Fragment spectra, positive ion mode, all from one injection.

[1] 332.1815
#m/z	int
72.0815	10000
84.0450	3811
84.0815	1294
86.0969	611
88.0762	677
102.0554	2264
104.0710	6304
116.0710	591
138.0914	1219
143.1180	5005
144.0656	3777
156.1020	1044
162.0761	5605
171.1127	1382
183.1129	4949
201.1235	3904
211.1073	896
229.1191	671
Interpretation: C14H26N3O6+; most likely C14H25N3O6 as [M+H]+. No structure assigned. Confidence 0.93. RT = 5.8 min.
Peak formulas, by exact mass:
  72.0815 C4H10N+
  84.0450 C4H6NO+
  84.0815 C5H10N+
  86.0969 C5H12N+
  88.0762 C4H10NO+
  102.0554 C4H8NO2+
  104.0710 C4H10NO2+
  116.0710 C5H10NO2+
  138.0914 C8H12NO+
  143.1180 C7H15N2O+
  144.0656 C6H10NO3+
  156.1020 C8H14NO2+
  162.0761 C6H12NO4+
  171.1127 C8H15N2O2+
  183.1129 C9H15N2O2+
  201.1235 C9H17N2O3+
  211.1073 C10H15N2O3+
  229.1191 C10H17N2O4+

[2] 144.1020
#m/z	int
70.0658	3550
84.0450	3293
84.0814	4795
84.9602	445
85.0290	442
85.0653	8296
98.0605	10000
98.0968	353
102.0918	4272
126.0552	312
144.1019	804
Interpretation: The ion is C7H14NO2+. Confidence 1.00. RT = 5.2 min.
Peak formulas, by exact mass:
  70.0658 C4H8N+
  84.0450 C4H6NO+
  84.0814 C5H10N+
  85.0290 C4H5O2+
  85.0653 C5H9O+
  98.0605 C5H8NO+
  102.0918 C5H12NO+
  144.1019 C7H14NO2+ (precursor)

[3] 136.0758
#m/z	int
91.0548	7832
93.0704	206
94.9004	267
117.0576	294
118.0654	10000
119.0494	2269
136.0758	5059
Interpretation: The ion is C8H10NO+. Confidence 1.00. RT = 5.6 min.
Peak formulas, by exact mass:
  91.0548 C7H7+
  118.0654 C8H8N+
  119.0494 C8H7O+
  136.0758 C8H10NO+ (precursor)

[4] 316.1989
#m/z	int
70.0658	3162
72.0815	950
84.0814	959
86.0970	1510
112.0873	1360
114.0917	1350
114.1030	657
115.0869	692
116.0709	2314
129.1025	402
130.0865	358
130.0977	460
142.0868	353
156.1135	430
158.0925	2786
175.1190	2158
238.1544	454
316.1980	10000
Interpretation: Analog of Arg-C5:0 (CCCCC(=O)NC(CCCNC(=N)N)C(=O)O); mass difference +57.0215, +C2H3NO. Ion C13H26N5O4+, neutral C13H25N5O4. The formula is firmer than the structure. RT = 6.0 min.
Peak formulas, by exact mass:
  70.0658 C4H8N+
  72.0815 C4H10N+
  84.0814 C5H10N+
  112.0873 C5H10N3+
  114.0917 C6H12NO+
  114.1030 C5H12N3+
  115.0869 C5H11N2O+
  116.0709 C5H10NO2+
  129.1025 C6H13N2O+
  130.0977 C5H12N3O+
  142.0868 C7H12NO2+
  158.0925 C6H12N3O2+
  175.1190 C6H15N4O2+
  316.1980 C13H26N5O4+ (precursor)

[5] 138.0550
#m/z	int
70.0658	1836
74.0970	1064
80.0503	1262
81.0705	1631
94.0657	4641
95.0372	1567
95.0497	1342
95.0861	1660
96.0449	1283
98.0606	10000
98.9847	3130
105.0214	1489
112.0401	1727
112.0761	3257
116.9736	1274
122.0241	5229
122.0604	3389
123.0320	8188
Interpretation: The ion is C7H8NO2+. Confidence 0.94. RT = 5.6 min.
Peak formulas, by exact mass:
  80.0503 C5H6N+
  94.0657 C6H8N+
  95.0372 C5H5NO+•
  95.0497 C6H7O+
  96.0449 C5H6NO+
  112.0401 C5H6NO2+
  122.0241 C6H4NO2+
  123.0320 C6H5NO2+•

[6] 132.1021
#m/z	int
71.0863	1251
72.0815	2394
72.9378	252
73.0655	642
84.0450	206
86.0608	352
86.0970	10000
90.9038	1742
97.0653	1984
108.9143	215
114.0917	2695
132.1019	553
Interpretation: The ion is C6H14NO2+. Likely class: Carboxylic acids and derivatives. Possibly formed in the source. Confidence 1.00. RT = 5.6 min.
Peak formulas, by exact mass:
  71.0863 C5H11+
  72.0815 C4H10N+
  73.0655 C4H9O+
  86.0970 C5H12N+
  97.0653 C6H9O+
  114.0917 C6H12NO+
  132.1019 C6H14NO2+ (precursor)

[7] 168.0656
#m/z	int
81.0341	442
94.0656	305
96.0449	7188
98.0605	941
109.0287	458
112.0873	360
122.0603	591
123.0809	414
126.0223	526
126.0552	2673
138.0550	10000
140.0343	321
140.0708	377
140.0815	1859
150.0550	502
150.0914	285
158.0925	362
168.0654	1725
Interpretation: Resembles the [M+H-2H2O]+ spectrum of N-acetylglucosamine (CC(=O)NC1C(O)OC(CO)C(O)C1O, m/z 186.0761); the precursor differs by -H2O. That gives C8H10NO3+. The formula is firmer than the structure. RT = 5.4 min.
Peak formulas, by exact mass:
  81.0341 C5H5O+
  96.0449 C5H6NO+
  98.0605 C5H8NO+
  109.0287 C6H5O2+
  126.0552 C6H8NO2+
  138.0550 C7H8NO2+
  150.0550 C8H8NO2+
  168.0654 C8H10NO3+ (precursor)

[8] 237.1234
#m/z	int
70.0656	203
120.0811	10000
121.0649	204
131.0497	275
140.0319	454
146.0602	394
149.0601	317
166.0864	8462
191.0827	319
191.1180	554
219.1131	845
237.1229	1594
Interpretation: C12H17N2O3+; most likely C12H16N2O3 as [M+H]+. No structure assigned. Likely class: Carboxylic acids and derivatives. Confidence 0.98. RT = 6.1 min.
Peak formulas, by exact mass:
  120.0811 C8H10N+
  166.0864 C9H12NO2+
  191.1180 C11H15N2O+
  219.1131 C12H15N2O2+
  237.1229 C12H17N2O3+ (precursor)
Possible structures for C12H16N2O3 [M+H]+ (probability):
  Ala-phe, CC(N)C(=O)NC(Cc1ccccc1)C(=O)O 30%
  none of these 70%

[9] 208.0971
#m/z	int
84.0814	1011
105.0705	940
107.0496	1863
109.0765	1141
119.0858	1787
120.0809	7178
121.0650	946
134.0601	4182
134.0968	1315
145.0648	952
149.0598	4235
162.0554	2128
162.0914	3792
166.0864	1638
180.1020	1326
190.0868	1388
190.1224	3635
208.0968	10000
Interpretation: C11H14NO3+; most likely C11H13NO3 as [M+H]+. No structure assigned. Confidence 0.76. RT = 5.4 min.
Peak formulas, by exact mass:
  84.0814 C5H10N+
  105.0705 C8H9+
  107.0496 C7H7O+
  119.0858 C9H11+
  120.0809 C8H10N+
  121.0650 C8H9O+
  134.0601 C8H8NO+
  134.0968 C9H12N+
  145.0648 C10H9O+
  149.0598 C9H9O2+
  162.0554 C9H8NO2+
  162.0914 C10H12NO+
  166.0864 C9H12NO2+
  180.1020 C10H14NO2+
  190.0868 C11H12NO2+
  208.0968 C11H14NO3+ (precursor)

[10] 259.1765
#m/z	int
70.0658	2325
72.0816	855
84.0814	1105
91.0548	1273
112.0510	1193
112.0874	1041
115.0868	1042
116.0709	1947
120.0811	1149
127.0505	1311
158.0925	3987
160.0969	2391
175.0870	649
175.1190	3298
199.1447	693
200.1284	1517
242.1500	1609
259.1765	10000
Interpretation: C11H23N4O3+; most likely C11H22N4O3 as [M+H]+. No structure assigned. Likely class: Carboxylic acids and derivatives. Confidence 0.93. RT = 5.3 min.
Peak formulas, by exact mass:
  70.0658 C4H8N+
  72.0816 C4H10N+
  84.0814 C5H10N+
  91.0548 C7H7+
  112.0510 C4H6N3O+
  112.0874 C5H10N3+
  115.0868 C5H11N2O+
  116.0709 C5H10NO2+
  120.0811 C8H10N+
  127.0505 C5H7N2O2+
  158.0925 C6H12N3O2+
  160.0969 C7H14NO3+
  175.1190 C6H15N4O2+
  199.1447 C10H19N2O2+
  200.1284 C10H18NO3+
  242.1500 C11H20N3O3+
  259.1765 C11H23N4O3+ (precursor)
Possible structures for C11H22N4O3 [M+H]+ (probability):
  CC(C)CC(=O)NC(CCCNC(=N)N)C(=O)O (in silico) 13%
  Arg-C5:0, CCCCC(=O)NC(CCCNC(=N)N)C(=O)O (in silico) 6%
  none of these 81%

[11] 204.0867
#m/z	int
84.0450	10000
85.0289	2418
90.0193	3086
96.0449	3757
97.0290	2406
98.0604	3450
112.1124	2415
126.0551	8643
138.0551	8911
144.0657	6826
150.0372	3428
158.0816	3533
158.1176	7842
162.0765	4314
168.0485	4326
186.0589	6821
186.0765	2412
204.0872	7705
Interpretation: The ion is C8H14NO5+. Confidence 1.00. RT = 5.5 min.
Peak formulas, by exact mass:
  84.0450 C4H6NO+
  85.0289 C4H5O2+
  90.0193 C2H4NO3+
  96.0449 C5H6NO+
  97.0290 C5H5O2+
  98.0604 C5H8NO+
  126.0551 C6H8NO2+
  138.0551 C7H8NO2+
  144.0657 C6H10NO3+
  158.0816 C7H12NO3+
  162.0765 C6H12NO4+
  186.0765 C8H12NO4+
  204.0872 C8H14NO5+ (precursor)

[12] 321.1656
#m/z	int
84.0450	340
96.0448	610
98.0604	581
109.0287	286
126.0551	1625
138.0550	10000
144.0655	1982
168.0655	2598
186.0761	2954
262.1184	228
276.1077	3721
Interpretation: The ion is C13H25N2O7+. Likely class: Organooxygen compounds. Confidence 1.00. RT = 5.5 min.
Peak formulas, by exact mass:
  96.0448 C5H6NO+
  98.0604 C5H8NO+
  126.0551 C6H8NO2+
  138.0550 C7H8NO2+
  144.0655 C6H10NO3+
  168.0655 C8H10NO3+
  186.0761 C8H12NO4+
  276.1077 C11H18NO7+

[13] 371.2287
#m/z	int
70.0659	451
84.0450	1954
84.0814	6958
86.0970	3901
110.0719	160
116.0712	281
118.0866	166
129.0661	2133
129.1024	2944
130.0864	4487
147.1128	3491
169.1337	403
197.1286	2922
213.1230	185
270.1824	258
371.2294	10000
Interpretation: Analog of PyroGlu-Pro-Lys (NCCCCC(NC(=O)C1CCCN1C(=O)C1CCC(=O)N1)C(=O)O); mass difference +16.0313, +CH4. Likely C17H30N4O5, observed as [M+H]+. The formula is firmer than the structure. RT = 5.5 min.
Peak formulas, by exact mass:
  70.0659 C4H8N+
  84.0450 C4H6NO+
  84.0814 C5H10N+
  86.0970 C5H12N+
  129.1024 C6H13N2O+
  130.0864 C6H12NO2+
  147.1128 C6H15N2O2+
  197.1286 C10H17N2O2+
  213.1230 C10H17N2O3+
  371.2294 C17H31N4O5+ (precursor)

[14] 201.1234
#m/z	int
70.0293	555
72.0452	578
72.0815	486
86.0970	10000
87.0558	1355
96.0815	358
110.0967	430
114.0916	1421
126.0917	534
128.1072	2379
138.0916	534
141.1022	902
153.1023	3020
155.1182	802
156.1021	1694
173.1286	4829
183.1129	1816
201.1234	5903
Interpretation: The ion is C9H17N2O3+. Likely class: Carboxylic acids and derivatives. Possibly formed in the source. Confidence 1.00. RT = 5.9 min.
Peak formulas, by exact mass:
  70.0293 C3H4NO+
  72.0452 C3H6NO+
  72.0815 C4H10N+
  86.0970 C5H12N+
  87.0558 C3H7N2O+
  110.0967 C7H12N+
  114.0916 C6H12NO+
  126.0917 C7H12NO+
  128.1072 C7H14NO+
  138.0916 C8H12NO+
  141.1022 C7H13N2O+
  153.1023 C8H13N2O+
  155.1182 C8H15N2O+
  156.1021 C8H14NO2+
  173.1286 C8H17N2O2+
  183.1129 C9H15N2O2+
  201.1234 C9H17N2O3+ (precursor)

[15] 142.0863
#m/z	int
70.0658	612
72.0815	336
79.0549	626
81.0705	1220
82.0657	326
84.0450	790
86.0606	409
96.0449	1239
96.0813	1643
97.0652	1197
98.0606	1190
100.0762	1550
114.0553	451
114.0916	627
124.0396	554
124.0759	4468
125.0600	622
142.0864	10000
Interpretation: The ion is C7H12NO2+. Confidence 0.97. RT = 5.2 min.
Peak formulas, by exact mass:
  70.0658 C4H8N+
  72.0815 C4H10N+
  79.0549 C6H7+
  81.0705 C6H9+
  82.0657 C5H8N+
  84.0450 C4H6NO+
  86.0606 C4H8NO+
  96.0449 C5H6NO+
  96.0813 C6H10N+
  97.0652 C6H9O+
  98.0606 C5H8NO+
  100.0762 C5H10NO+
  114.0553 C5H8NO2+
  114.0916 C6H12NO+
  124.0759 C7H10NO+
  125.0600 C7H9O2+
  142.0864 C7H12NO2+ (precursor)

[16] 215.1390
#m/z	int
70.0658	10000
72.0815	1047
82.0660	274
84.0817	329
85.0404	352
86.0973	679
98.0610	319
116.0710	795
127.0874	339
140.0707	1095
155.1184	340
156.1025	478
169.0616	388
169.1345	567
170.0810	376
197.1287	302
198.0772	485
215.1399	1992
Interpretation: Tentative: H-Pro-Val-OH (C10H18N2O3, [M+H]+), CC(C)C(NC(=O)C1CCCN1)C(=O)O, or a close isomer. (Carboxylic acids and derivatives). RT = 5.5 min.
Peak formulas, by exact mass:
  70.0658 C4H8N+
  72.0815 C4H10N+
  84.0817 C5H10N+
  86.0973 C5H12N+
  116.0710 C5H10NO2+
  169.1345 C9H17N2O+
  215.1399 C10H19N2O3+ (precursor)

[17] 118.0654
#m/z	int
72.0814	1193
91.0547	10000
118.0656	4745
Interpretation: The ion is C8H8N+. Confidence 0.98. RT = 5.7 min.
Peak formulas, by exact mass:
  91.0547 C7H7+
  118.0656 C8H8N+ (precursor)

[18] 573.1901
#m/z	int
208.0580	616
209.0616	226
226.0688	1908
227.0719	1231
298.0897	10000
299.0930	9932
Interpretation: Not annotated. RT = 5.7 min

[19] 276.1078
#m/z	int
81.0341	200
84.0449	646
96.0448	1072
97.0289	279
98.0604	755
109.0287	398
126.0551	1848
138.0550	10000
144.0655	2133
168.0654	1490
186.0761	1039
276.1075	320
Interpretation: The ion is C11H18NO7+. Likely class: Organooxygen compounds. Confidence 1.00. RT = 5.5 min.
Peak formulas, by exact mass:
  84.0449 C4H6NO+
  96.0448 C5H6NO+
  98.0604 C5H8NO+
  126.0551 C6H8NO2+
  138.0550 C7H8NO2+
  144.0655 C6H10NO3+
  168.0654 C8H10NO3+
  186.0761 C8H12NO4+
  276.1075 C11H18NO7+ (precursor)

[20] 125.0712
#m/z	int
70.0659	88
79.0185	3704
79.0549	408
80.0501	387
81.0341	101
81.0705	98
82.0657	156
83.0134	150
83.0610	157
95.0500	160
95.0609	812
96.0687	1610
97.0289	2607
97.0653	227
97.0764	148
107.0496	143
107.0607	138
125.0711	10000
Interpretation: The ion is C6H9N2O+. Confidence 0.95. RT = 5.5 min.
Peak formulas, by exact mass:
  79.0185 C5H3O+
  80.0501 C5H6N+
  82.0657 C5H8N+
  83.0610 C4H7N2+
  95.0609 C5H7N2+
  97.0764 C5H9N2+
  125.0711 C6H9N2O+ (precursor)
Possible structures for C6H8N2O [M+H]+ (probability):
  Cn1cnc(CC=O)c1 12%
  none of these 88%

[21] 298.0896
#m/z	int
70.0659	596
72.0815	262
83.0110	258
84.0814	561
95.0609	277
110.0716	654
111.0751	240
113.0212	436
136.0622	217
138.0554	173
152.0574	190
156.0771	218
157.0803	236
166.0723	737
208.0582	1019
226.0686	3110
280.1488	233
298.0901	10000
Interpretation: C11H17NNaO7+; most likely C11H17NO7 as [M+Na]+. No structure assigned. Confidence 0.92. RT = 5.2 min.
Peak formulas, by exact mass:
  70.0659 C4H8N+
  72.0815 C4H10N+
  83.0110 C2H4NaO2+
  84.0814 C5H10N+
  113.0212 C3H6NaO3+
  138.0554 C7H8NO2+
  166.0723 C5H12NO5+
  208.0582 C8H11NNaO4+
  226.0686 C8H13NNaO5+
  298.0901 C11H17NNaO7+ (precursor)
Possible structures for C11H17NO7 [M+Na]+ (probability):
  CC(O)=NC1C2OCC(O2)C(O)C1OC(C)C(=O)O 27%
  CC(=O)NC1C2COC(O2)C(O)C1OC(C)C(=O)O 8%
  C=CC(=O)N(C(C)=O)C1C(O)OC(CO)C(O)C1O 6%
  none of these 59%

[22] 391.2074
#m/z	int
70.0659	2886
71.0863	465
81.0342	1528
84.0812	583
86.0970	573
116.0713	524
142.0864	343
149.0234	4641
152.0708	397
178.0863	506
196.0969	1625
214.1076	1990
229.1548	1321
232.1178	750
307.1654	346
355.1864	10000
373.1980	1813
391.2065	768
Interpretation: C17H31N2O8+; most likely C17H30N2O8 as [M+H]+. No structure assigned. Likely class: Carboxylic acids and derivatives. Confidence 0.97. RT = 5.5 min.
Peak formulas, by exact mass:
  70.0659 C4H8N+
  71.0863 C5H11+
  81.0342 C5H5O+
  84.0812 C5H10N+
  86.0970 C5H12N+
  116.0713 C5H10NO2+
  149.0234 C8H5O3+
  178.0863 C10H12NO2+
  196.0969 C10H14NO3+
  214.1076 C10H16NO4+
  229.1548 C11H21N2O3+
  232.1178 C10H18NO5+
  355.1864 C17H27N2O6+
  373.1980 C17H29N2O7+
  391.2065 C17H31N2O8+ (precursor)
Possible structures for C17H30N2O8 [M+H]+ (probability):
  CC(C)CC(NC(=O)C1CCCN1CC(=O)C(O)C(O)C(O)CO)C(=O)O (in silico) 6%
  CCC(C)C(NC(=O)C1CCCN1CC(=O)C(O)C(O)C(O)CO)C(=O)O (in silico) 5%
  none of these 89%

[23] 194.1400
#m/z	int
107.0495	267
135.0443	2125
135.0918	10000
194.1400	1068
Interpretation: C9H16N5+; most likely C9H15N5 as [M+H]+. No structure assigned. Confidence 0.92. RT = 5.6 min.
Peak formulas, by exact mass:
  135.0918 C8H11N2+
  194.1400 C9H16N5+ (precursor)

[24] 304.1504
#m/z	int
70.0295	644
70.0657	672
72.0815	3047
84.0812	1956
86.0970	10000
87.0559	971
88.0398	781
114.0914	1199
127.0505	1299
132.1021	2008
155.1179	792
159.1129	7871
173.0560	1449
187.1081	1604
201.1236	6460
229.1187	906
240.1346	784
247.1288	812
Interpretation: C12H22N3O6+; most likely C12H21N3O6 as [M+H]+. No structure assigned. Likely class: Polypeptides. Confidence 0.94. RT = 5.6 min.
Peak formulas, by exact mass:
  70.0295 C3H4NO+
  70.0657 C4H8N+
  72.0815 C4H10N+
  84.0812 C5H10N+
  86.0970 C5H12N+
  87.0559 C3H7N2O+
  88.0398 C3H6NO2+
  114.0914 C6H12NO+
  127.0505 C5H7N2O2+
  132.1021 C6H14NO2+
  155.1179 C8H15N2O+
  159.1129 C7H15N2O2+
  173.0560 C6H9N2O4+
  187.1081 C8H15N2O3+
  201.1236 C9H17N2O3+
  229.1187 C10H17N2O4+
  240.1346 C11H18N3O3+
  247.1288 C10H19N2O5+
Possible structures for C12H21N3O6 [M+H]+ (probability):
  Asp-Gly-Ile, CCC(C)C(NC(=O)CNC(=O)C(N)CC(=O)O)C(=O)O 6%
  Asp-Gly-Leu, CC(C)CC(NC(=O)CNC(=O)C(N)CC(=O)O)C(=O)O 5%
  none of these 89%

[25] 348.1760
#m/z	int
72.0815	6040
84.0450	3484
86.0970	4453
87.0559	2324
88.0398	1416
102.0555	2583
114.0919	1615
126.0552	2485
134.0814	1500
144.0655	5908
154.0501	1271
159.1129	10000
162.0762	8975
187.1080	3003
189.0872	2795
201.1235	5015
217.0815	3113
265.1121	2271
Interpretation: C14H26N3O7+; most likely C14H25N3O7 as [M+H]+. No structure assigned. Confidence 0.96. RT = 5.5 min.
Peak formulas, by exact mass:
  72.0815 C4H10N+
  84.0450 C4H6NO+
  86.0970 C5H12N+
  87.0559 C3H7N2O+
  88.0398 C3H6NO2+
  102.0555 C4H8NO2+
  114.0919 C6H12NO+
  126.0552 C6H8NO2+
  134.0814 C5H12NO3+
  144.0655 C6H10NO3+
  154.0501 C7H8NO3+
  159.1129 C7H15N2O2+
  162.0762 C6H12NO4+
  187.1080 C8H15N2O3+
  189.0872 C7H13N2O4+
  201.1235 C9H17N2O3+
  217.0815 C8H13N2O5+

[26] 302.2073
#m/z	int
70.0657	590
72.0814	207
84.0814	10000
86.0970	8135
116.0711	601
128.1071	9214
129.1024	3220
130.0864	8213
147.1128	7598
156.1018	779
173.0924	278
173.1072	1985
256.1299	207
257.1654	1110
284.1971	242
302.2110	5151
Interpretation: Unknown. RT = 5.7 min

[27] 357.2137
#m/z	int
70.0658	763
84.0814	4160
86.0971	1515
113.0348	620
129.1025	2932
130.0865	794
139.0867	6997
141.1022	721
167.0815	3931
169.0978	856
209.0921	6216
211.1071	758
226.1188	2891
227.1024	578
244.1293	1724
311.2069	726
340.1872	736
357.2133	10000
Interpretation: The ion is C16H29N4O5+. Confidence 0.99. RT = 6.1 min.
Peak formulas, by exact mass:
  70.0658 C4H8N+
  84.0814 C5H10N+
  86.0971 C5H12N+
  113.0348 C4H5N2O2+
  129.1025 C6H13N2O+
  130.0865 C6H12NO2+
  139.0867 C7H11N2O+
  141.1022 C7H13N2O+
  167.0815 C8H11N2O2+
  169.0978 C8H13N2O2+
  209.0921 C10H13N2O3+
  226.1188 C10H16N3O3+
  227.1024 C10H15N2O4+
  244.1293 C10H18N3O4+
  340.1872 C16H26N3O5+
  357.2133 C16H29N4O5+ (precursor)

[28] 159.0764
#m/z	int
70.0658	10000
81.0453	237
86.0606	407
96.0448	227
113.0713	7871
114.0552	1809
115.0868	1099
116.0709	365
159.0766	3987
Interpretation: C6H11N2O3+; most likely C6H10N2O3 as [M+H]+. No structure assigned. Likely class: Carboxylic acids and derivatives. Confidence 0.86. RT = 5.3 min.
Peak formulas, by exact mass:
  70.0658 C4H8N+
  86.0606 C4H8NO+
  113.0713 C5H9N2O+
  114.0552 C5H8NO2+
  115.0868 C5H11N2O+
  159.0766 C6H11N2O3+ (precursor)
Possible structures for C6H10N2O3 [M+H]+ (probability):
  NC(CCCN=C=O)C(=O)O (in silico) 9%
  2-oxo-1,3-diazepane-4-carboxylic acid, O=C1NCCCC(C(=O)O)N1 7%
  none of these 84%

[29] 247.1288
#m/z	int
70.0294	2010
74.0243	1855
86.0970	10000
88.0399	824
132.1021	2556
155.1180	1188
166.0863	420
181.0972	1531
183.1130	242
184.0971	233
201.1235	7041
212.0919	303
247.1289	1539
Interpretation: C10H19N2O5+; most likely C10H18N2O5 as [M+H]+. No structure assigned. Confidence 0.98. RT = 6.0 min.
Peak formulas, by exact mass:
  70.0294 C3H4NO+
  74.0243 C2H4NO2+
  86.0970 C5H12N+
  88.0399 C3H6NO2+
  132.1021 C6H14NO2+
  155.1180 C8H15N2O+
  166.0863 C9H12NO2+
  181.0972 C9H13N2O2+
  201.1235 C9H17N2O3+
  247.1289 C10H19N2O5+ (precursor)
Possible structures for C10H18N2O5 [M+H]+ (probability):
  beta-Aspartylleucine, CC(C)CC(NC(=O)CC(N)C(=O)O)C(=O)O 25%
  Asp-Ile, CCC(C)C(NC(=O)C(N)CC(=O)O)C(=O)O 3%
  none of these 72%

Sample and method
Source: Streptomyces cattleya
Instrument: Q Exactive
Genotype: wild type
Medium: R5A
Extract: PBS
Title: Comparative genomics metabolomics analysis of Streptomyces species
